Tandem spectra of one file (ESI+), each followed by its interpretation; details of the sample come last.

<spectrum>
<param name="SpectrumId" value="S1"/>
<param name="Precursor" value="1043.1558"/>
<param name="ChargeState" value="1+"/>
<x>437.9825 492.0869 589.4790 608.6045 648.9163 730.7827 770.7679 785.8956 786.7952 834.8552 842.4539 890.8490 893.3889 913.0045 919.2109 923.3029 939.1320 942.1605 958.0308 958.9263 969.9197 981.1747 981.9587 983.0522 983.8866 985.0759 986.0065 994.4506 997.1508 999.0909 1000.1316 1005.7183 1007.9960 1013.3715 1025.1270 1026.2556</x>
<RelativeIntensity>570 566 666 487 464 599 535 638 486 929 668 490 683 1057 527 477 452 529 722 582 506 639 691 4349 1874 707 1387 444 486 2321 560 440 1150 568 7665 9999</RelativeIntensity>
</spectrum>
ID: No annotation. tR 78.7 min.

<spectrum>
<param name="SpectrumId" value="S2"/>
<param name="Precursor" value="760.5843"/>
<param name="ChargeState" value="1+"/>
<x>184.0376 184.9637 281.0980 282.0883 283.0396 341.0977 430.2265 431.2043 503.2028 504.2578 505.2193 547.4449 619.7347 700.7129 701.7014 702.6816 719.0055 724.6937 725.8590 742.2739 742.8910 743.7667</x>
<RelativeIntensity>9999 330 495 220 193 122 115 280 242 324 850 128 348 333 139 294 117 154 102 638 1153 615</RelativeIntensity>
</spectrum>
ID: The ion is C42H83NO8P+. Class: Glycerophospholipids. tR 79.0 min.
Fragment ions: 184.0376 C4H11NO5P+

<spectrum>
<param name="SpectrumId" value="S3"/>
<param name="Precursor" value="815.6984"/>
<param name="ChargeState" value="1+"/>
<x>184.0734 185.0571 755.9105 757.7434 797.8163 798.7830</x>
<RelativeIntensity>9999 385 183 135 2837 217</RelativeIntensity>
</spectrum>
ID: Lipid: SM 42:1;O2 (C47H95N2O6P, [M+H]+). tR 76.8 min.
Fragment ions: 184.0734 C5H15NO4P+

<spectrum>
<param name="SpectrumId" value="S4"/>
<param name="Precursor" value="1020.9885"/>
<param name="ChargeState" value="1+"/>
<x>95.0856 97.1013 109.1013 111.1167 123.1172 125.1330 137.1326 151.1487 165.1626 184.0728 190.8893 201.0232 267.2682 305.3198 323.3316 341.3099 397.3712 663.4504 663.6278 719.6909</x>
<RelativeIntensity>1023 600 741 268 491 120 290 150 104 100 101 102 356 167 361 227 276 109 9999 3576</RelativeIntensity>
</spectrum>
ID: Lipid: TG 62:0 (C65H126O6, [M+NH4]+). tR 75.5 min.
Fragment ions: 719.6909 C47H91O4+; 663.6278 C43H83O4+; 123.1172 C9H15+; 109.1013 C8H13+; 97.1013 C7H13+; 95.0856 C7H11+

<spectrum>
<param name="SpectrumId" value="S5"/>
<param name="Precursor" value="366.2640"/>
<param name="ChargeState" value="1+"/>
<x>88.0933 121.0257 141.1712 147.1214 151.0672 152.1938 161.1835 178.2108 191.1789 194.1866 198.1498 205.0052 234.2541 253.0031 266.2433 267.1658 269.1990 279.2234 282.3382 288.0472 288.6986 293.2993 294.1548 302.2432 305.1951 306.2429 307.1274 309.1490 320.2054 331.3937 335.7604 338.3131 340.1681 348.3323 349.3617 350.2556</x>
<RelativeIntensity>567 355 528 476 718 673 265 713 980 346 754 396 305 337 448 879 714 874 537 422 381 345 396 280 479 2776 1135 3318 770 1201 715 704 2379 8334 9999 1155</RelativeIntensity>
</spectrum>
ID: No annotation. tR 76.0 min.

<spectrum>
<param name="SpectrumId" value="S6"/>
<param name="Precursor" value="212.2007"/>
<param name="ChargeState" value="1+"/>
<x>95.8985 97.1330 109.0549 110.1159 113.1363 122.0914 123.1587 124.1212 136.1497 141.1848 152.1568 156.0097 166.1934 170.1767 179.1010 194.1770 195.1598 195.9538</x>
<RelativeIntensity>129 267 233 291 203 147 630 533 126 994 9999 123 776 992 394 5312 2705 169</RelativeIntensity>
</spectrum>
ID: The ion is C13H26NO+. tR 78.2 min.

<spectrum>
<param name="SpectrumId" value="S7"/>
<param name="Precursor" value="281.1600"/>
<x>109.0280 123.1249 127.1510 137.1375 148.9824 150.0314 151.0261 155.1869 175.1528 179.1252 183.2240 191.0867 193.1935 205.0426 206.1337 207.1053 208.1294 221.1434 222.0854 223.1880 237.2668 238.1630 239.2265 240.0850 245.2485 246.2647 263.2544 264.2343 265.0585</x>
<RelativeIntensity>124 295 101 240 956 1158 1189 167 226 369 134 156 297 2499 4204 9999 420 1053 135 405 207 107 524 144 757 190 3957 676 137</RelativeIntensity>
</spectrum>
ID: No confident match or formula. tR 82.4 min.

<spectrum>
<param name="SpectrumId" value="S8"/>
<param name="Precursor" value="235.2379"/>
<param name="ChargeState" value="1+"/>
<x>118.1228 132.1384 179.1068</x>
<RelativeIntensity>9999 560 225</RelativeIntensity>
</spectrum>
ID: The ion is C12H31N2O2+. tR 80.9 min.
Fragment ions: 132.1384 C7H18NO+; 118.1228 C6H16NO+

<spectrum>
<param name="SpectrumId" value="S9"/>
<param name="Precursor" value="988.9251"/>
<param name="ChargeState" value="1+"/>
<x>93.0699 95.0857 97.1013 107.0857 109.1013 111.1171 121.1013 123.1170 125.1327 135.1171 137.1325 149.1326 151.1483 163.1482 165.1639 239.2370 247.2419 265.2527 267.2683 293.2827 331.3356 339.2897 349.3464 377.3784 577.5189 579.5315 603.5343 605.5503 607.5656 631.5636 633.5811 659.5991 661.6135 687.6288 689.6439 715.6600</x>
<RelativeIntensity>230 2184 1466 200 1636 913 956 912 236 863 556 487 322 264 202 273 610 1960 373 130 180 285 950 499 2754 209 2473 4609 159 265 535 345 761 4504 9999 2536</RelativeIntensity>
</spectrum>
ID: [M+NH4]+ of TG 60:2, C63H118O6 (rule-based lipid annotation). Sum composition; the individual chains are not resolved. tR 73.8 min.
Fragment ions: 715.6600 C47H87O4+; 689.6439 C45H85O4+; 687.6288 C45H83O4+; 661.6135 C43H81O4+; 633.5811 C41H77O4+; 605.5503 C39H73O4+; 603.5343 C39H71O4+; 577.5189 C37H69O4+; 377.3784 C26H49O+; 349.3464 C24H45O+; 265.2527 C18H33O+; 247.2419 C18H31+; 149.1326 C11H17+; 137.1325 C10H17+; 135.1171 C10H15+; 123.1170 C9H15+; 121.1013 C9H13+; 111.1171 C8H15+; 109.1013 C8H13+; 97.1013 C7H13+; 95.0857 C7H11+

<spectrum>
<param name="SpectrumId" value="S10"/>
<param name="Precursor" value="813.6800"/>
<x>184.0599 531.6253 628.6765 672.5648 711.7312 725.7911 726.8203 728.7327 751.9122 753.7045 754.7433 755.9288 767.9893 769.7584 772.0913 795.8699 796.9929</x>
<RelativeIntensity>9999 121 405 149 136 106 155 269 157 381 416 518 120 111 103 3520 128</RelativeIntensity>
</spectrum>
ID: Not annotated. tR 81.6 min.

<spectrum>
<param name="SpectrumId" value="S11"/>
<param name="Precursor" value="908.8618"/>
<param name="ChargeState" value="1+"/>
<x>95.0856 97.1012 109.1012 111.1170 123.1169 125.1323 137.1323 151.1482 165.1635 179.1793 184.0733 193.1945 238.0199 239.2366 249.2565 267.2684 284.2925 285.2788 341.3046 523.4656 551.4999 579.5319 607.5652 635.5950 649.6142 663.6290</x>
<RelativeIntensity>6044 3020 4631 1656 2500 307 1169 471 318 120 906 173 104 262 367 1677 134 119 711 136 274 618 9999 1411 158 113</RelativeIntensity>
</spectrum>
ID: Level 3: TG 54:0 | C57H110O6 | [M+NH4]+. tR 73.3 min.
Fragment ions: 635.5950 C41H79O4+; 607.5652 C39H75O4+; 579.5319 C37H71O4+; 341.3046 C21H41O3+; 267.2684 C18H35O+; 151.1482 C11H19+; 137.1323 C10H17+; 123.1169 C9H15+; 111.1170 C8H15+; 109.1012 C8H13+; 97.1012 C7H13+; 95.0856 C7H11+

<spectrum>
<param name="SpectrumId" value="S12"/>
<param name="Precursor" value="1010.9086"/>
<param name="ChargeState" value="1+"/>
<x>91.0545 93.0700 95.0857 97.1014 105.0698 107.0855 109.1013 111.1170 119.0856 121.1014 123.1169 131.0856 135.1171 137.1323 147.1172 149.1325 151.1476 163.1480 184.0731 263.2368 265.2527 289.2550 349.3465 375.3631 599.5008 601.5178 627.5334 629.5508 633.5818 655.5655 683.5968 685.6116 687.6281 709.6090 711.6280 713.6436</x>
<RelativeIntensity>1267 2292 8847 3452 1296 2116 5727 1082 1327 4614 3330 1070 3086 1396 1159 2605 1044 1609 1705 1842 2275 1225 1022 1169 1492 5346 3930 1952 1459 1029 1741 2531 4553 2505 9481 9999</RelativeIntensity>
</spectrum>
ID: Lipid: TG 62:5 (C65H116O6, [M+NH4]+). tR 72.9 min.
Fragment ions: 713.6436 C47H85O4+; 711.6280 C47H83O4+; 709.6090 C47H81O4+; 687.6281 C45H83O4+; 685.6116 C45H81O4+; 683.5968 C45H79O4+; 655.5655 C43H75O4+; 633.5818 C41H77O4+; 629.5508 C41H73O4+; 627.5334 C41H71O4+; 601.5178 C39H69O4+; 599.5008 C39H67O4+; 375.3631 C26H47O+; 349.3465 C24H45O+; 289.2550 C20H33O+; 265.2527 C18H33O+; 263.2368 C18H31O+; 163.1480 C12H19+; 151.1476 C11H19+; 149.1325 C11H17+; 147.1172 C11H15+; 137.1323 C10H17+; 135.1171 C10H15+; 131.0856 C10H11+; 123.1169 C9H15+; 121.1014 C9H13+; 119.0856 C9H11+; 111.1170 C8H15+; 109.1013 C8H13+; 107.0855 C8H11+; 105.0698 C8H9+; 97.1014 C7H13+; 95.0857 C7H11+; 93.0700 C7H9+; 91.0545 C7H7+

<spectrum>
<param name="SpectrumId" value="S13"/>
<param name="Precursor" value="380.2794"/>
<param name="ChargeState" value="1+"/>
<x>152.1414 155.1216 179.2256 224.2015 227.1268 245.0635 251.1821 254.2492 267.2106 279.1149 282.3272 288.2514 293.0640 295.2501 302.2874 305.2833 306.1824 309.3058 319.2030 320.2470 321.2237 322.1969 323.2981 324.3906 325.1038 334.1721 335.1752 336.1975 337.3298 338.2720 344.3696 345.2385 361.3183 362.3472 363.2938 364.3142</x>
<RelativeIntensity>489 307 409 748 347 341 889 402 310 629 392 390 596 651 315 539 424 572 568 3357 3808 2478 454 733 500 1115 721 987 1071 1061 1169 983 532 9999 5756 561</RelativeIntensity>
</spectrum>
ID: Unknown. tR 79.2 min.

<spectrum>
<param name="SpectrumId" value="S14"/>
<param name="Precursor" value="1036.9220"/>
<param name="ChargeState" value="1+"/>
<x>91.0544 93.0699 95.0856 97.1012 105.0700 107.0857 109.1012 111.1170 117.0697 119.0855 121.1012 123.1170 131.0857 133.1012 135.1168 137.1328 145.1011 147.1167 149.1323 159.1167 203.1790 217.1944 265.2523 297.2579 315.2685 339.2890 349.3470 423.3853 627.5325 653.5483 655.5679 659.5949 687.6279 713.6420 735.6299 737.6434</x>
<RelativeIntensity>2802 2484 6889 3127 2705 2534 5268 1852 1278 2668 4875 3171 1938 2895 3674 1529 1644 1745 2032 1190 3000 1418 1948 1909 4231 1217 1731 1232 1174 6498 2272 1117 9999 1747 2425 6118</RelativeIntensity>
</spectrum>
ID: Likely formula C67H118O6 ([M+NH4]+, ion C67H122NO6+). Class: Glycerolipids. tR 73.0 min.
Fragment ions: 737.6434 C49H85O4+; 735.6299 C49H83O4+; 713.6420 C47H85O4+; 687.6279 C45H83O4+; 659.5949 C43H79O4+; 655.5679 C43H75O4+; 653.5483 C43H73O4+; 627.5325 C41H71O4+; 423.3853 C27H51O3+; 349.3470 C24H45O+; 339.2890 C21H39O3+; 315.2685 C22H35O+; 297.2579 C22H33+; 265.2523 C18H33O+; 217.1944 C16H25+; 203.1790 C15H23+; 159.1167 C12H15+; 149.1323 C11H17+; 147.1167 C11H15+; 145.1011 C11H13+; 137.1328 C10H17+; 135.1168 C10H15+; 133.1012 C10H13+; 131.0857 C10H11+; 123.1170 C9H15+; 121.1012 C9H13+; 119.0855 C9H11+; 117.0697 C9H9+; 111.1170 C8H15+; 109.1012 C8H13+; 107.0857 C8H11+; 105.0700 C8H9+; 97.1012 C7H13+; 95.0856 C7H11+; 93.0699 C7H9+; 91.0544 C7H7+

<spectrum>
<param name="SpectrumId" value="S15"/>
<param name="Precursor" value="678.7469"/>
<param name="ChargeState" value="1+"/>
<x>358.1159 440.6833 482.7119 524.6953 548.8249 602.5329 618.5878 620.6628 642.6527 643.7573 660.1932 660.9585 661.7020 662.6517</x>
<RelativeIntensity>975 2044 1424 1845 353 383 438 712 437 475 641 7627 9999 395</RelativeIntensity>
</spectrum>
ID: Not annotated. tR 75.5 min.

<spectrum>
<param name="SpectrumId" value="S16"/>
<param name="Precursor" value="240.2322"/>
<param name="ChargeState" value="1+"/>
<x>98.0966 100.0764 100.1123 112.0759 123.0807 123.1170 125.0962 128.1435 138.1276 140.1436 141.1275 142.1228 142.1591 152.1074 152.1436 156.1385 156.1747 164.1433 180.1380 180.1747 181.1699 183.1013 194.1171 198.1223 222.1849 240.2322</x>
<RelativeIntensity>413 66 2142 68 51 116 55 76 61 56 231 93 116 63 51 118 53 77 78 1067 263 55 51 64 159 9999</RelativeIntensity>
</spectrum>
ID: Likely formula C15H29NO ([M+H]+, ion C15H30NO+). tR 78.8 min.
Fragment ions: 240.2322 C15H30NO+ precursor; 180.1747 C12H22N+ (loss of C3H8O); 156.1385 C9H18NO+ (loss of C6H12); 142.1591 C9H20N+ (loss of C6H10O); 142.1228 C8H16NO+ (loss of C7H14); 141.1275 C9H17O+ (loss of C6H13N); 123.1170 C9H15+; 100.1123 C6H14N+; 98.0966 C6H12N+

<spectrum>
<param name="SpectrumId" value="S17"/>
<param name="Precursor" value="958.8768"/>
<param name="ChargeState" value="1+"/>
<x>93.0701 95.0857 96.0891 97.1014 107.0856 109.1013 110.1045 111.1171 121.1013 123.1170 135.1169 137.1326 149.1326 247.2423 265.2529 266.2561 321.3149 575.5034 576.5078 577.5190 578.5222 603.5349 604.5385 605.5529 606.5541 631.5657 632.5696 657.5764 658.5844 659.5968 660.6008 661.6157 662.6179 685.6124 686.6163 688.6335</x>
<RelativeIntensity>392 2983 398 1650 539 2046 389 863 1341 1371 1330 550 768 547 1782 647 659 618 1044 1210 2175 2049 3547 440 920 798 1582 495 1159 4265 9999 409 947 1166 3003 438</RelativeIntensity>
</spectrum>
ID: triacylglycerol; TG 58:3; C61H112O6; [M+NH4]+. Sum composition; the individual chains are not resolved. tR 72.7 min.
Fragment ions: 686.6163 C45H82O4+•; 685.6124 C45H81O4+; 661.6157 C43H81O4+; 660.6008 C43H80O4+•; 659.5968 C43H79O4+; 632.5696 C41H76O4+•; 631.5657 C41H75O4+; 605.5529 C39H73O4+; 604.5385 C39H72O4+•; 603.5349 C39H71O4+; 577.5190 C37H69O4+; 576.5078 C37H68O4+•; 575.5034 C37H67O4+; 321.3149 C22H41O+; 265.2529 C18H33O+; 247.2423 C18H31+; 149.1326 C11H17+; 137.1326 C10H17+; 135.1169 C10H15+; 123.1170 C9H15+; 121.1013 C9H13+; 111.1171 C8H15+; 109.1013 C8H13+; 107.0856 C8H11+; 97.1014 C7H13+; 95.0857 C7H11+

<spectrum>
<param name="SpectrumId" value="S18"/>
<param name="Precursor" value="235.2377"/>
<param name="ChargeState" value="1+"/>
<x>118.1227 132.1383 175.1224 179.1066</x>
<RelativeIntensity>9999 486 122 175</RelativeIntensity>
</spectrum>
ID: The ion is C12H31N2O2+. tR 79.8 min.
Fragment ions: 132.1383 C7H18NO+; 118.1227 C6H16NO+

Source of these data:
Sample origin: Mus musculus; MERS coronavirus
MS platform: LTQ Orbitrap Velos
Sample metadata: method: lipidomics LC-MS/MS positive mode, LTQ Orbitrap Velos, HSS T3; material: lung; time: day 7; strain: C57BL/6J-hDPP4; treatment: icMERS-CoV MA1 infection, 5x10^6 pfu; dose: 5x10^6 pfu
Study: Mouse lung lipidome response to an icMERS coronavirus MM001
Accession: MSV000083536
